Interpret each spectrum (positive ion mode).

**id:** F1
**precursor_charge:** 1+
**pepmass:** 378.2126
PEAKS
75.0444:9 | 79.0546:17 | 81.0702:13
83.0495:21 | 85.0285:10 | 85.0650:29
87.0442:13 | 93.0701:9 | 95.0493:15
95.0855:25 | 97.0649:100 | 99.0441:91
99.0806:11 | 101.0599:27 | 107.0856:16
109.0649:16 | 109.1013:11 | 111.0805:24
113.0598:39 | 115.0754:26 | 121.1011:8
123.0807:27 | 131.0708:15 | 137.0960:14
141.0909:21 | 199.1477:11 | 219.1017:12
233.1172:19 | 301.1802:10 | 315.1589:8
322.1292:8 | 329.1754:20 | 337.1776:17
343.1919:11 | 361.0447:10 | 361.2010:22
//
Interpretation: Ion formula C17H32NO8+; adduct and structure open. tR 9.8 min.
Ranked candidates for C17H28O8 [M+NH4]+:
- C(OCC(COCC1CO1)(COCC1CO1)COCC1CO1)C1CO1, p=0.25
- not listed, p=0.75

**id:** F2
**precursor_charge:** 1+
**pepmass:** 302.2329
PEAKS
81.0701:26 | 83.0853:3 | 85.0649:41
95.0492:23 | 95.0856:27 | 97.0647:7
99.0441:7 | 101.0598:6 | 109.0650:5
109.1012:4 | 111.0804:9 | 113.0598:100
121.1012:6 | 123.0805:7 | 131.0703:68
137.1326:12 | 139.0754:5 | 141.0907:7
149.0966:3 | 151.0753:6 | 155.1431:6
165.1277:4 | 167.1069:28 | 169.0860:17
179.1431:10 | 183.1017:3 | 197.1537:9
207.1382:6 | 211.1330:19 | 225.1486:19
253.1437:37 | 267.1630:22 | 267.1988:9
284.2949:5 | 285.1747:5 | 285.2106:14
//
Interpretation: C16H32NO4+; most likely C16H28O4 as [M+NH4]+. No structure assigned. tR 10.0 min.

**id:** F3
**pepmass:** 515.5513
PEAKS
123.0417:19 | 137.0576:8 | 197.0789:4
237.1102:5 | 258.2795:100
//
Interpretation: Not annotated. tR 10.0 min.

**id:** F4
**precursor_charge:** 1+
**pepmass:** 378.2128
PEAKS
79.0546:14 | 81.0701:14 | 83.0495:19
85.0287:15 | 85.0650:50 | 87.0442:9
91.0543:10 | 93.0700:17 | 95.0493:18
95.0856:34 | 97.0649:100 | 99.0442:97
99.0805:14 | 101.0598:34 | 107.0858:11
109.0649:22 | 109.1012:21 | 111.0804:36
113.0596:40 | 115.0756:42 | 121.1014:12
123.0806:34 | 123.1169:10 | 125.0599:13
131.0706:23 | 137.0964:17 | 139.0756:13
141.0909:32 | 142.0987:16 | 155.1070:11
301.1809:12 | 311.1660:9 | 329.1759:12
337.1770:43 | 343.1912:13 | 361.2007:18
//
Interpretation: Ion formula C17H32NO8+; adduct and structure open. tR 10.0 min.
Ranked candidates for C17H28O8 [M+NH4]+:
- C(OCC(COCC1CO1)(COCC1CO1)COCC1CO1)C1CO1, p=0.25
- not listed, p=0.75

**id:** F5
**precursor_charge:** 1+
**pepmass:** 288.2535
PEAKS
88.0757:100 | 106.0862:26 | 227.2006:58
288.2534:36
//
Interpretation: C16H33NO3, seen as [M+H]+. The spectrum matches Lauryl diethanolamide, CCCCCCCCCCCC(=O)N(CCO)CCO (MSI level 2). Chain, branch and double-bond positions are not determined. Compound class: Lipids and lipid-like molecules > Fatty Acyls. tR 9.1 min.

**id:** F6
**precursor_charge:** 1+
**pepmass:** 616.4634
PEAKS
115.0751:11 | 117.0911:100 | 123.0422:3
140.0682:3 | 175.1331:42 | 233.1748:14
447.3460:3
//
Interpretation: PPG (10), CC(O)COC(C)COC(C)COC(C)COC(C)COC(C)COC(C)COC(C)COC(C)COC(C)CO or a close isomer (C30H62O11, [M+NH4]+). Class: Organooxygen compounds. tR 9.1 min.
Ranked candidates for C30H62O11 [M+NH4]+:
- PPG (10), CC(O)COC(C)COC(C)COC(C)COC(C)COC(C)COC(C)COC(C)COC(C)COC(C)CO, p=0.47
- CC(O)COC(C)COC(C)COC(C)COC(C)COCC(C)OCC(C)OCC(C)OCC(C)OCC(C)O, p=0.10
- not listed, p=0.43

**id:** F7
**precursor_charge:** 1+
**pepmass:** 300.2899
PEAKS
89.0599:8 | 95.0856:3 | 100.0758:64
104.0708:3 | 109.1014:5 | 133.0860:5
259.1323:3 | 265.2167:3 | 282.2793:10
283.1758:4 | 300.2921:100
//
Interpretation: No confident match or formula. tR 10.0 min.

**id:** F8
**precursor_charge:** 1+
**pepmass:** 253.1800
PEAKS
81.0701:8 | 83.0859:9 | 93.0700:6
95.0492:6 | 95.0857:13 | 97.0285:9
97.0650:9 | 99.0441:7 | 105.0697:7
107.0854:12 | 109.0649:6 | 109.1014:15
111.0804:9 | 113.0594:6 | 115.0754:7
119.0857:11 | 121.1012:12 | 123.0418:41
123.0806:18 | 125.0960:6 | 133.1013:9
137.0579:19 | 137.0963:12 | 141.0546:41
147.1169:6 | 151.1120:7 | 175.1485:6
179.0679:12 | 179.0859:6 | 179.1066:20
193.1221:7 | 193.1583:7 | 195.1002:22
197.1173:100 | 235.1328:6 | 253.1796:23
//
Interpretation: C15H25O3+; most likely C15H24O3 as [M+H]+. No structure assigned. tR 10.0 min.

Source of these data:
Source given for the study: environmental samples
Mass spectrometer: Q Exactive
This injection: material: seawater dissolved organic matter extract; extract: PPL solid-phase extraction, methanol eluate
Data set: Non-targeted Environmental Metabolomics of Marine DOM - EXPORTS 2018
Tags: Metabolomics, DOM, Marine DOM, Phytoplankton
